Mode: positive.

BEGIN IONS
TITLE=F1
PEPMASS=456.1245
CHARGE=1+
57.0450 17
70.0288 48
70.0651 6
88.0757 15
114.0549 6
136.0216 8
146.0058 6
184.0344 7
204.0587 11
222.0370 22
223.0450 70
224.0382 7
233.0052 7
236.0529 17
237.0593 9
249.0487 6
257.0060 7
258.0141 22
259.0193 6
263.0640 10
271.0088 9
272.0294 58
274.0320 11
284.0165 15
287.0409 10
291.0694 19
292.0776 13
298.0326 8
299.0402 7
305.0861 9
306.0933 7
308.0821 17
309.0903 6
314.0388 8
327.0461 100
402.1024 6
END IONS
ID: Apafant, C22H22ClN5O2S, [M+H]+, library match (level 2). SMILES Cc1nnc2n1-c1sc(CCC(=O)N3CCOCC3)cc1C(c1ccccc1Cl)=NC2. Belongs to Organoheterocyclic compounds / Thienodiazepines. Retention 230 s.
Assigned peaks: 402.1024 C20H21ClN3O2S+ | 327.0461 C16H12ClN4S+ (piece *Cc1cc2c(s1)-n1c(C)nnc1CN=C2c1ccccc1Cl) | 309.0903 C17H14ClN4+ | 308.0821 C17H13ClN4+• | 305.0861 C17H13N4S+ | 299.0402 C16H12ClN2S+ | 292.0776 C16H12N4S+• | 291.0694 C16H11N4S+ | 287.0409 C15H12ClN2S+ | 284.0165 C15H9ClN2S+• | 272.0294 C15H11ClNS+ | 271.0088 C14H8ClN2S+ | 263.0640 C16H11N2S+ | 258.0141 C14H9ClNS+ | 236.0529 C15H10NS+ | 223.0450 C14H9NS+• | 222.0370 C14H8NS+ | 204.0587 C10H10N3S+ | 136.0216 C7H6NS+ | 114.0549 C5H8NO2+ (piece *C(=O)N1CCOCC1) | 88.0757 C4H10NO+ (piece *N1CCOCC1) | 70.0651 C4H8N+ | 70.0288 C3H4NO+ | 57.0450 C2H5N2+

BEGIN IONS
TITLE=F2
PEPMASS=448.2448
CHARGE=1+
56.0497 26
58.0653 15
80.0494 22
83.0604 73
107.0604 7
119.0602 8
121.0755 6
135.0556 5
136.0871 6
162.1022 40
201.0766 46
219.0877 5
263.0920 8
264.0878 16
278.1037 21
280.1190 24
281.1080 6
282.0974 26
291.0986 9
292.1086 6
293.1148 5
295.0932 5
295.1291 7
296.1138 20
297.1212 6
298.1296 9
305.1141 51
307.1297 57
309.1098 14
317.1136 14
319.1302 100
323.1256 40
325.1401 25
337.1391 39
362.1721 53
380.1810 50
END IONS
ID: Putatively Palbociclib (C24H29N7O2, [M+H]+): CC(=O)c1c(C)c2cnc(Nc3ccc(N4CCNCC4)cn3)nc2n(C2CCCC2)c1=O. Compound class: Organoheterocyclic compounds > Diazinanes. Retention 492 s.
Assigned peaks: 362.1721 C19H20N7O+ | 325.1401 C16H17N6O2+ | 323.1256 C16H15N6O2+ | 319.1302 C17H15N6O+ | 317.1136 C17H13N6O+ | 309.1098 C15H13N6O2+ | 307.1297 C16H15N6O+ | 305.1141 C16H13N6O+ | 298.1296 C15H16N5O2+ | 296.1138 C15H14N5O2+ | 295.1291 C15H15N6O+ | 293.1148 C15H13N6O+ | 292.1086 C17H14N3O2+ | 291.0986 C15H11N6O+ | 280.1190 C15H14N5O+ | 278.1037 C15H12N5O+ | 264.0878 C14H10N5O+ | 263.0920 C15H11N4O+ | 219.0877 C10H11N4O2+ | 201.0766 C10H9N4O+ | 162.1022 C9H12N3+ (piece *c1ccc(N2CCNCC2)cn1) | 136.0871 C7H10N3+ | 135.0556 C7H7N2O+ | 121.0755 C7H9N2+ | 119.0602 C7H7N2+ | 107.0604 C6H7N2+ | 83.0604 C4H7N2+ | 80.0494 C5H6N+ | 58.0653 C3H8N+ | 56.0497 C3H6N+

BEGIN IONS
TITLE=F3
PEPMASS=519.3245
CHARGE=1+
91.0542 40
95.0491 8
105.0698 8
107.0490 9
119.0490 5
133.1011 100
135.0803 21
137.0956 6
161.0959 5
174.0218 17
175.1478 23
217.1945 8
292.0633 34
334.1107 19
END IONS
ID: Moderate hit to Avasimibe, CC(C)c1cc(C(C)C)c(CC(=O)NS(=O)(=O)Oc2c(C(C)C)cccc2C(C)C)c(C(C)C)c1; C29H43NO4S as [M+NH4]+. The formula is firmer than the structure. Retention 392 s.
Assigned peaks: 334.1107 C17H20NO4S+ | 292.0633 C14H14NO4S+ | 217.1945 C16H25+ | 175.1478 C13H19+ | 174.0218 C6H8NO3S+ | 161.0959 C11H13O+ | 137.0956 C9H13O+ | 135.0803 C9H11O+ | 133.1011 C10H13+ | 119.0490 C8H7O+ | 107.0490 C7H7O+ | 105.0698 C8H9+ | 95.0491 C6H7O+ | 91.0542 C7H7+

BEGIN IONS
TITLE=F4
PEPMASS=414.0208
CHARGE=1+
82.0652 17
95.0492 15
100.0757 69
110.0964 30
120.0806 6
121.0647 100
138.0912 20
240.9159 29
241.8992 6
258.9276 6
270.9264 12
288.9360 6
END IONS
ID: C16H17BrClN3O3, seen as [M+H]+. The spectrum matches Halofuginone, O=C(CC1NCCCC1O)Cn1cnc2cc(Br)c(Cl)cc2c1=O (MSI level 2). Retention 278 s.
Assigned peaks: 270.9264 C9H5BrClN2O+ (piece *Cn1cnc2cc(Br)c(Cl)cc2c1=O) | 258.9276 C8H5BrClN2O+ (piece *n1cnc2cc(Br)c(Cl)cc2c1=O) | 240.9159 C8H3BrClN2+ | 138.0912 C8H12NO+ | 121.0647 C8H9O+ | 120.0806 C8H10N+ | 110.0964 C7H12N+ | 100.0757 C5H10NO+ (piece *C1NCCCC1O) | 95.0492 C6H7O+ | 82.0652 C5H8N+

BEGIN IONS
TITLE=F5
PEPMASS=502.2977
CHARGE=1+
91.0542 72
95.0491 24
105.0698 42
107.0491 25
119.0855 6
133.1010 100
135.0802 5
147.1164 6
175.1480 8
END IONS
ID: Composition C29H44NO4S+; not identified further. Likely class: Prenol lipids. Estimated probability 1.00. Retention 393 s.
Assigned peaks: 175.1480 C13H19+ | 147.1164 C11H15+ | 135.0802 C9H11O+ | 133.1010 C10H13+ | 119.0855 C9H11+ | 107.0491 C7H7O+ | 105.0698 C8H9+ | 95.0491 C6H7O+ | 91.0542 C7H7+

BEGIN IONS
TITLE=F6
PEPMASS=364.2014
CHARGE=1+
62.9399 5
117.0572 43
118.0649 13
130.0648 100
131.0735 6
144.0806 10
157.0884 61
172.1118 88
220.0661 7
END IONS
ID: Tentative: Bucindolol (C22H25N3O2, [M+H]+), c1ccc(OCC(O)CNC(C)(C)Cc2c[nH]c3ccccc23)c(C#N)c1, or a close isomer. (Indoles and derivatives). Retention 495 s.
Assigned peaks: 172.1118 C12H14N+ | 157.0884 C11H11N+• | 144.0806 C10H10N+ | 130.0648 C9H8N+ | 117.0572 C8H7N+•

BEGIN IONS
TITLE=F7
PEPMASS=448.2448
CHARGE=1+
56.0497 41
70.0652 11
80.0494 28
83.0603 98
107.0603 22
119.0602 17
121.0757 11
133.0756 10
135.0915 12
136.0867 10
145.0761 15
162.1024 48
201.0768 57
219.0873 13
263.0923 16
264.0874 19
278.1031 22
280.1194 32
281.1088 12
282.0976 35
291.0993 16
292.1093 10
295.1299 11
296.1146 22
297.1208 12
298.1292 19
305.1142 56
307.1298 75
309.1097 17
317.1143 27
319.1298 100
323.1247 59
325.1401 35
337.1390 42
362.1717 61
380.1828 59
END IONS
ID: [M+H]+ of Palbociclib (C24H29N7O2); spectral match. CC(=O)c1c(C)c2cnc(Nc3ccc(N4CCNCC4)cn3)nc2n(C2CCCC2)c1=O. Class: Diazinanes. Retention 364 s.
Assigned peaks: 380.1828 C19H22N7O2+ | 362.1717 C19H20N7O+ | 325.1401 C16H17N6O2+ | 323.1247 C16H15N6O2+ | 319.1298 C17H15N6O+ | 317.1143 C17H13N6O+ | 309.1097 C15H13N6O2+ | 307.1298 C16H15N6O+ | 305.1142 C16H13N6O+ | 298.1292 C15H16N5O2+ | 296.1146 C15H14N5O2+ | 295.1299 C15H15N6O+ | 291.0993 C15H11N6O+ | 282.0976 C14H12N5O2+ | 280.1194 C15H14N5O+ | 278.1031 C15H12N5O+ | 264.0874 C14H10N5O+ | 263.0923 C15H11N4O+ | 219.0873 C10H11N4O2+ | 201.0768 C10H9N4O+ | 162.1024 C9H12N3+ (piece *c1ccc(N2CCNCC2)cn1) | 145.0761 C9H9N2+ | 136.0867 C7H10N3+ | 135.0915 C8H11N2+ | 133.0756 C8H9N2+ | 121.0757 C7H9N2+ | 119.0602 C7H7N2+ | 107.0603 C6H7N2+ | 83.0603 C4H7N2+ | 80.0494 C5H6N+ | 70.0652 C4H8N+ | 56.0497 C3H6N+

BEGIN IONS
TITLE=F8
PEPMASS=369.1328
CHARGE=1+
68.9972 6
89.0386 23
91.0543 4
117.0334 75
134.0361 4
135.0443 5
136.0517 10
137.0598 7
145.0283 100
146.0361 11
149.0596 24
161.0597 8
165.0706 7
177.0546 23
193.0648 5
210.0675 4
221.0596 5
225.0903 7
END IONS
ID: Putatively curcumin (C21H20O6, [M+H]+): c1(C=CC(=O)CC(=O)C=Cc2ccc(O)c(OC)c2)ccc(O)c(OC)c1 The isomer COc1cc(C=CC(=O)C=C(O)C=Cc2ccc(O)c(OC)c2)ccc1O fits about as well. Compound class: Phenylpropanoids and polyketides / Diarylheptanoids. Retention 301 s.
Assigned peaks: 221.0596 C15H9O2+ | 193.0648 C14H9O+ | 177.0546 C10H9O3+ | 165.0706 C13H9+ | 161.0597 C10H9O2+ | 149.0596 C9H9O2+ | 146.0361 C9H6O2+• | 145.0283 C9H5O2+ | 137.0598 C8H9O2+ | 135.0443 C8H7O2+ | 117.0334 C8H5O+ | 91.0543 C7H7+ | 89.0386 C7H5+ | 68.9972 C3HO2+

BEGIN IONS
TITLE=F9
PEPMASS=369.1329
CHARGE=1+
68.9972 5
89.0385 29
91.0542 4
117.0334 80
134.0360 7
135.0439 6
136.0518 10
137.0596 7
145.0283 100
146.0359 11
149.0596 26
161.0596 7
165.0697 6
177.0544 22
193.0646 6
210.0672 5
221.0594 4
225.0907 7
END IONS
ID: C21H20O6, seen as [M+H]+. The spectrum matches curcumin, COc1cc(C=CC(=O)CC(=O)C=Cc2ccc(O)c(OC)c2)ccc1O (MSI level 2). Could also be COc1cc(C=CC(=O)C=C(O)C=Cc2ccc(O)c(OC)c2)ccc1O. Retention 348 s.
Assigned peaks: 221.0594 C15H9O2+ | 193.0646 C14H9O+ | 177.0544 C10H9O3+ | 165.0697 C13H9+ | 161.0596 C10H9O2+ | 149.0596 C9H9O2+ | 146.0359 C9H6O2+• | 145.0283 C9H5O2+ | 137.0596 C8H9O2+ | 135.0439 C8H7O2+ | 117.0334 C8H5O+ | 91.0542 C7H7+ | 89.0385 C7H5+ | 68.9972 C3HO2+

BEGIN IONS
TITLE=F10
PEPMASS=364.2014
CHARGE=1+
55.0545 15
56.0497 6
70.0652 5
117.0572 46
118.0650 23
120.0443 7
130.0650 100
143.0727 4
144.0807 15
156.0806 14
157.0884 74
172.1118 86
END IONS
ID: Neutral formula C22H25N3O2 ([M+H]+); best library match Bucindolol, SMILES CC(C)(Cc1c[nH]c2ccccc12)NCC(O)COc1ccccc1C#N. Retention 359 s.
Assigned peaks: 172.1118 C12H14N+ (piece *C(C)(C)Cc1c[nH]c2ccccc12) | 157.0884 C11H11N+• | 156.0806 C11H10N+ | 144.0807 C10H10N+ | 130.0650 C9H8N+ indolylmethyl (quinolinium) | 120.0443 C7H6NO+ (piece *Oc1ccccc1C#N) | 117.0572 C8H7N+• | 70.0652 C4H8N+ | 56.0497 C3H6N+ | 55.0545 C4H7+

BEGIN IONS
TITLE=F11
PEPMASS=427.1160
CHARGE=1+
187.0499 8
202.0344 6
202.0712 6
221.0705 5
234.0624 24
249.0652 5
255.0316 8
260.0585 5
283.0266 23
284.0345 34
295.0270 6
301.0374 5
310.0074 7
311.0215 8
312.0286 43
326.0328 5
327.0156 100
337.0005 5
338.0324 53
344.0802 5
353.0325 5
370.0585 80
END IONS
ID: Tentative: Lenvatinib (C21H19ClN4O4, [M+H]+), COc1cc2nccc(Oc3ccc(NC(=O)NC4CC4)c(Cl)c3)c2cc1C(N)=O, or a close isomer. Retention 205 s.
Assigned peaks: 370.0585 C18H13ClN3O4+ | 353.0325 C18H10ClN2O4+ | 344.0802 C17H15ClN3O3+ | 338.0324 C17H9ClN3O3+ | 327.0156 C16H8ClN2O4+ | 326.0328 C16H9ClN3O3+ | 312.0286 C16H9ClN2O3+• | 311.0215 C16H8ClN2O3+ | 295.0270 C16H8ClN2O2+ | 284.0345 C15H9ClN2O2+• | 283.0266 C15H8ClN2O2+ | 255.0316 C14H8ClN2O+ | 234.0624 C11H10N2O4+• | 187.0499 C10H7N2O2+

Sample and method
Preparation in this study: LC-accurate mass MS/MS in positive ESI mode with a PFP column; mixtures of compound standards.
Run type: standard
Material: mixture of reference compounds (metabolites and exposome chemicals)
Method: positive ESI, PFP column
Data set: 2022 CASMI Contest - Raw Data
Repository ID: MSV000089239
